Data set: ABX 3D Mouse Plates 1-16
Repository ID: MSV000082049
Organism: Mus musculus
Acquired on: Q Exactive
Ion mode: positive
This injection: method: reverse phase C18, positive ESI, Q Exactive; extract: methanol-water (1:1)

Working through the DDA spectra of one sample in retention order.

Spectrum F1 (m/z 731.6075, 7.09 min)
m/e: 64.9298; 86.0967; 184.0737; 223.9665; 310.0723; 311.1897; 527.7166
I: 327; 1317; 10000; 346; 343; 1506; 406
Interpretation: [M+H]+ of SM 36:1;O2, C41H83N2O6P (rule-based lipid annotation). Only the total of carbons and double bonds is known.
Peaks:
184.0737 = C5H15NO4P+
86.0967 = C5H12N+

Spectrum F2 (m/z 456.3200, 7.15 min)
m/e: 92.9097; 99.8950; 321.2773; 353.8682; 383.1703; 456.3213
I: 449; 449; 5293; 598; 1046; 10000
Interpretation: Unassigned.

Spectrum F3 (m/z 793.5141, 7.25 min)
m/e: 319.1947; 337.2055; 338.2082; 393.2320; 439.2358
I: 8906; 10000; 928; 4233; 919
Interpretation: No confident match or formula.

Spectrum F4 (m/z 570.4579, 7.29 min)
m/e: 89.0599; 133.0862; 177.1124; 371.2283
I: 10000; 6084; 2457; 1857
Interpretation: C29H64NO9+; most likely C29H60O9 as [M+NH4]+. No structure assigned. Class: Organooxygen compounds.
Candidates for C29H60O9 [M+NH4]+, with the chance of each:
26% CCCCCCCCCCCC(C)OCCOCCOCCOCCOCCOCCOCCOCCO
14% CCCCCCCCCCCCCOCCOCCOCCOCCOCCOCCOCCOCCO
4% CCCCCCCCCCC(CC)OCCOCCOCCOCCOCCOCCOCCOCCO (in silico)
3% CCCCCCC(CCCCCC)OCCOCCOCCOCCOCCOCCOCCOCCO (in silico)
53% something else
Peaks:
371.2283 = C16H35O9+
177.1124 = C8H17O4+
133.0862 = C6H13O3+
89.0599 = C4H9O2+

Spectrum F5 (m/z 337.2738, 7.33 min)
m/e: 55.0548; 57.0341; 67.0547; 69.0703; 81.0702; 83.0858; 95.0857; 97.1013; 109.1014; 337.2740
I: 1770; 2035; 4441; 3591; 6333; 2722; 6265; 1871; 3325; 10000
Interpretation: Composition C21H37O3+; not identified further.
Peaks:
337.2740 = C21H37O3+ (precursor)
109.1014 = C8H13+
97.1013 = C7H13+
95.0857 = C7H11+
83.0858 = C6H11+
81.0702 = C6H9+
69.0703 = C5H9+
67.0547 = C5H7+
57.0341 = C3H5O+
55.0548 = C4H7+

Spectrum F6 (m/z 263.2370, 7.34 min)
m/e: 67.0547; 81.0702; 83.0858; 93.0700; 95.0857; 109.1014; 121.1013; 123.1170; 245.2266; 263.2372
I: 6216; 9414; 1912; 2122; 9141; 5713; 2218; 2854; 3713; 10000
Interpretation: Composition C18H31O+; not identified further. Class: Fatty Acyls.
Peaks:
263.2372 = C18H31O+ (precursor)
245.2266 = C18H29+ (H2O lost)
123.1170 = C9H15+
121.1013 = C9H13+
109.1014 = C8H13+
95.0857 = C7H11+
93.0700 = C7H9+
83.0858 = C6H11+
81.0702 = C6H9+
67.0547 = C5H7+

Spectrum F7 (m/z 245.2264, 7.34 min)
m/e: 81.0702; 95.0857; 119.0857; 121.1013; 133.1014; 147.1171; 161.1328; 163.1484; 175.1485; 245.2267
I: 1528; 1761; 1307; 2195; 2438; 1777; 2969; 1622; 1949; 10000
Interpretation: Composition C18H29+; not identified further.
Peaks:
245.2267 = C18H29+ (precursor)
175.1485 = C13H19+ (C5H10 lost)
163.1484 = C12H19+ (C6H10 lost)
161.1328 = C12H17+ (C6H12 lost)
147.1171 = C11H15+ (C7H14 lost)
133.1014 = C10H13+
121.1013 = C9H13+
119.0857 = C9H11+
95.0857 = C7H11+
81.0702 = C6H9+

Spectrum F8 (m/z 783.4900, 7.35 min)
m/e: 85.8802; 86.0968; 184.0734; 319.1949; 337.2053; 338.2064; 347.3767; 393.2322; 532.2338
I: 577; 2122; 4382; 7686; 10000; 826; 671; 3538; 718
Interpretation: No confident match or formula.

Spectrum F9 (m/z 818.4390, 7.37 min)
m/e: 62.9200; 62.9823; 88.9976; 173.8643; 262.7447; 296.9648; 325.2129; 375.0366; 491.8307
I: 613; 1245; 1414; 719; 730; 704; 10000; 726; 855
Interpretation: Unknown.

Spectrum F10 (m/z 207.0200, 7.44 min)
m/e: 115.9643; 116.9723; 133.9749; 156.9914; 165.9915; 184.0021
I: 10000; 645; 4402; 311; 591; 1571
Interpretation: Unknown.

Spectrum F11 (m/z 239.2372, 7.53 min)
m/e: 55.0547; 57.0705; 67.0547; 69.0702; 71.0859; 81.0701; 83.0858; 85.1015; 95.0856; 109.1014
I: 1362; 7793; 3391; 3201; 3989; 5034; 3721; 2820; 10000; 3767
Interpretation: Composition C16H31O+; not identified further. Class: Fatty Acyls.
Peaks:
109.1014 = C8H13+
95.0856 = C7H11+
85.1015 = C6H13+
83.0858 = C6H11+
81.0701 = C6H9+
71.0859 = C5H11+
69.0702 = C5H9+
67.0547 = C5H7+
57.0705 = C4H9+
55.0547 = C4H7+

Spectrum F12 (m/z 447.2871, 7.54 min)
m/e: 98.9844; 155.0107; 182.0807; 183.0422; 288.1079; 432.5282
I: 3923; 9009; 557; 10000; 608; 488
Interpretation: Composition C28H40NaO3+; not identified further. Another ion of the same compound would help confirm this.
Peaks:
183.0422 = C10H8NaO2+

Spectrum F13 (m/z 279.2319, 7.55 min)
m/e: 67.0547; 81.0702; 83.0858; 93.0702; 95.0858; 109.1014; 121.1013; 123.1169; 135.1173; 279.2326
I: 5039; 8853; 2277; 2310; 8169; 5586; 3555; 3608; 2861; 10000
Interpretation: Composition C18H31O2+; not identified further. Class: Fatty Acyls.
Peaks:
279.2326 = C18H31O2+ (precursor)
135.1173 = C10H15+
123.1169 = C9H15+
121.1013 = C9H13+
109.1014 = C8H13+
95.0858 = C7H11+
93.0702 = C7H9+
83.0858 = C6H11+
81.0702 = C6H9+
67.0547 = C5H7+

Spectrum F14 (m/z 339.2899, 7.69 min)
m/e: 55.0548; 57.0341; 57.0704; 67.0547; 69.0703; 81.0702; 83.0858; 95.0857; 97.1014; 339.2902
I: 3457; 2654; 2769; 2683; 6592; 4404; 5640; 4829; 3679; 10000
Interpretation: Composition C21H39O3+; not identified further.
Peaks:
339.2902 = C21H39O3+ (precursor)
97.1014 = C7H13+
95.0857 = C7H11+
83.0858 = C6H11+
81.0702 = C6H9+
69.0703 = C5H9+
67.0547 = C5H7+
57.0704 = C4H9+
57.0341 = C3H5O+
55.0548 = C4H7+

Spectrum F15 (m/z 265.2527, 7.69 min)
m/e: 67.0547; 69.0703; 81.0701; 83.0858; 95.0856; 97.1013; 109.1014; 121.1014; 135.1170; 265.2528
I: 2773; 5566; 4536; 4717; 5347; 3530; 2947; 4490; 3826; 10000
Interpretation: Composition C18H33O+; not identified further. Class: Fatty Acyls.
Peaks:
265.2528 = C18H33O+ (precursor)
135.1170 = C10H15+
121.1014 = C9H13+
109.1014 = C8H13+
97.1013 = C7H13+
95.0856 = C7H11+
83.0858 = C6H11+
81.0701 = C6H9+
69.0703 = C5H9+
67.0547 = C5H7+

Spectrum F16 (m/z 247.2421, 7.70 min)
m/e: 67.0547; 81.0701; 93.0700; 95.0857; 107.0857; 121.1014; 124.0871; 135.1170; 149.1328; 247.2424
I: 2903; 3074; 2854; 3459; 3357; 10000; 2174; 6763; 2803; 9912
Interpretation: Composition C18H31+; not identified further.
Peaks:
247.2424 = C18H31+ (precursor)
149.1328 = C11H17+ (C7H14 lost)
135.1170 = C10H15+
121.1014 = C9H13+
107.0857 = C8H11+
95.0857 = C7H11+
93.0700 = C7H9+
81.0701 = C6H9+
67.0547 = C5H7+

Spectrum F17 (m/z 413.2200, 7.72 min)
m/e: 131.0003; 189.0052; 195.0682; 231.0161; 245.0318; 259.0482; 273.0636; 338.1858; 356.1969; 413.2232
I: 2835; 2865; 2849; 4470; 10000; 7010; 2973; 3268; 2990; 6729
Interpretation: Unknown.

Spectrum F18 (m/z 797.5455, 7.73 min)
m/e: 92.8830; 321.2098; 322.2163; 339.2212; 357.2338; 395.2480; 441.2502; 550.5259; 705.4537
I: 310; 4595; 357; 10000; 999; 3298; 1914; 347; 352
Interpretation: Unassigned.

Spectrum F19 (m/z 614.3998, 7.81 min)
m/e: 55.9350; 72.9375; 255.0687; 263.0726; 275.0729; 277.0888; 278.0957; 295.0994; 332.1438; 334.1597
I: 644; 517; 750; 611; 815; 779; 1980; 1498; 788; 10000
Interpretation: No annotation.

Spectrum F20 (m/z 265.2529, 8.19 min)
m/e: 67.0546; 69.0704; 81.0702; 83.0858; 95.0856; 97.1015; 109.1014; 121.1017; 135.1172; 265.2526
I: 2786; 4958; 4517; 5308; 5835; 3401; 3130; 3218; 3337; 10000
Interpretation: C18H34O2, seen as [M+H-H2O]+: FA 18:1.
Peaks:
265.2526 = C18H33O+ (precursor)
135.1172 = C10H15+
121.1017 = C9H13+
109.1014 = C8H13+
97.1015 = C7H13+
95.0856 = C7H11+
83.0858 = C6H11+
81.0702 = C6H9+
69.0704 = C5H9+
67.0546 = C5H7+

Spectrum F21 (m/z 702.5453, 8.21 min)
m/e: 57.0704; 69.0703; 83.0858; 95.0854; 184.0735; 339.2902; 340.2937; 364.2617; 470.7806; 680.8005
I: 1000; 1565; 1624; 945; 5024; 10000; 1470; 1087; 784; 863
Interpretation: Composition C39H77NO7P+; not identified further.
Peaks:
364.2617 = C18H39NO4P+
339.2902 = C21H39O3+
184.0735 = C5H15NO4P+
95.0854 = C7H11+
83.0858 = C6H11+
69.0703 = C5H9+
57.0704 = C4H9+

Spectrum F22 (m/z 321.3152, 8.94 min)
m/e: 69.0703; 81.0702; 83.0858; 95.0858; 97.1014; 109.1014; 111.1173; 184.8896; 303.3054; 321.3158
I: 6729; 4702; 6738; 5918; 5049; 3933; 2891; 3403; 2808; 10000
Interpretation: Composition C22H41O+; not identified further.
Peaks:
321.3158 = C22H41O+ (precursor)
303.3054 = C22H39+ (H2O lost)
111.1173 = C8H15+
109.1014 = C8H13+
97.1014 = C7H13+
95.0858 = C7H11+
83.0858 = C6H11+
81.0702 = C6H9+
69.0703 = C5H9+

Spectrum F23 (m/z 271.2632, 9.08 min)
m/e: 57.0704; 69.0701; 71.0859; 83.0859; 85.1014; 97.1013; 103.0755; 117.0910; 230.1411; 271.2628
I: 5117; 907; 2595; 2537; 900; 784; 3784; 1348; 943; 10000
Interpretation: C17H35O2+; most likely C17H34O2 as [M+H]+. No structure assigned. Class: Fatty Acyls.
Peaks:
271.2628 = C17H35O2+ (precursor)
117.0910 = C6H13O2+
103.0755 = C5H11O2+
97.1013 = C7H13+
85.1014 = C6H13+
83.0859 = C6H11+
71.0859 = C5H11+
69.0701 = C5H9+
57.0704 = C4H9+

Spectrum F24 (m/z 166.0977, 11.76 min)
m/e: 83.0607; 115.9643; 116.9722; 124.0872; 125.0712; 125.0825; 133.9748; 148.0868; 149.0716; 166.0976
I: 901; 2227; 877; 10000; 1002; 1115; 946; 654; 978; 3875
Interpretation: C8H12N3O+; most likely C8H11N3O as [M+H]+. No structure assigned. Class: Organonitrogen compounds.
Candidates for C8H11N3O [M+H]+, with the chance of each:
5% N-(4,6-dimethylpyrimidin-2-yl)acetamide, CC(=O)Nc1nc(C)cc(C)n1
5% N-(2,5-dimethylpyrimidin-4-yl)acetamide, CC(=O)Nc1nc(C)ncc1C (in silico)
90% something else
Peaks:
166.0976 = C8H12N3O+ (precursor)
149.0716 = C8H9N2O+ (NH3 lost)
148.0868 = C8H10N3+ (H2O lost)
125.0712 = C6H9N2O+ (C2H3N lost)
124.0872 = C6H10N3+ (C2H2O lost)
83.0607 = C4H7N2+ (C4H5NO lost)

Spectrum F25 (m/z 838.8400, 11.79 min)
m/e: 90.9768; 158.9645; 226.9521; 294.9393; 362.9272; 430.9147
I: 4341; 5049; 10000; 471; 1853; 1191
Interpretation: Unassigned.

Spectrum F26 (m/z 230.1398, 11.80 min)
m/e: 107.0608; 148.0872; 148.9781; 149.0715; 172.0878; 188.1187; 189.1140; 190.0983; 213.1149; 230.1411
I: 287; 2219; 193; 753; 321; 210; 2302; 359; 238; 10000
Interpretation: Composition C12H16N5+; not identified further.
Peaks:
230.1411 = C12H16N5+ (precursor)
213.1149 = C12H13N4+ (NH3 lost)
189.1140 = C10H13N4+ (C2H3N lost)
188.1187 = C11H14N3+ (CH2N2 lost)
172.0878 = C10H10N3+ (C2H6N2 lost)
148.0872 = C8H10N3+ (C4H6N2 lost)
107.0608 = C6H7N2+

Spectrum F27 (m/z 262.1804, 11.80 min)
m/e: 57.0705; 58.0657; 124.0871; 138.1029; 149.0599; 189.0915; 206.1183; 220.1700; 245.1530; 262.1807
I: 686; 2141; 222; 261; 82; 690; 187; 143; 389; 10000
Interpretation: Composition C16H24NO2+; not identified further.
Peaks:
262.1807 = C16H24NO2+ (precursor)
245.1530 = C16H21O2+ (NH3 lost)
220.1700 = C14H22NO+ (C2H2O lost)
206.1183 = C12H16NO2+ (C4H8 lost)
189.0915 = C12H13O2+ (C4H11N lost)
58.0657 = C3H8N+
57.0705 = C4H9+

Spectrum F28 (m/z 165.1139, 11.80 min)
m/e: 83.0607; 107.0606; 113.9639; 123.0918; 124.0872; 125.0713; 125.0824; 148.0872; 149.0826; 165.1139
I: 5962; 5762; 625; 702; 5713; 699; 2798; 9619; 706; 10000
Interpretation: Composition C8H13N4+; not identified further.
Peaks:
165.1139 = C8H13N4+ (precursor)
149.0826 = C7H9N4+ (CH4 lost)
148.0872 = C8H10N3+ (NH3 lost)
125.0824 = C5H9N4+ (C3H4 lost)
124.0872 = C6H10N3+ (C2H3N lost)
123.0918 = C7H11N2+ (CH2N2 lost)
107.0606 = C6H7N2+ (C2H6N2 lost)
83.0607 = C4H7N2+ (C4H6N2 lost)
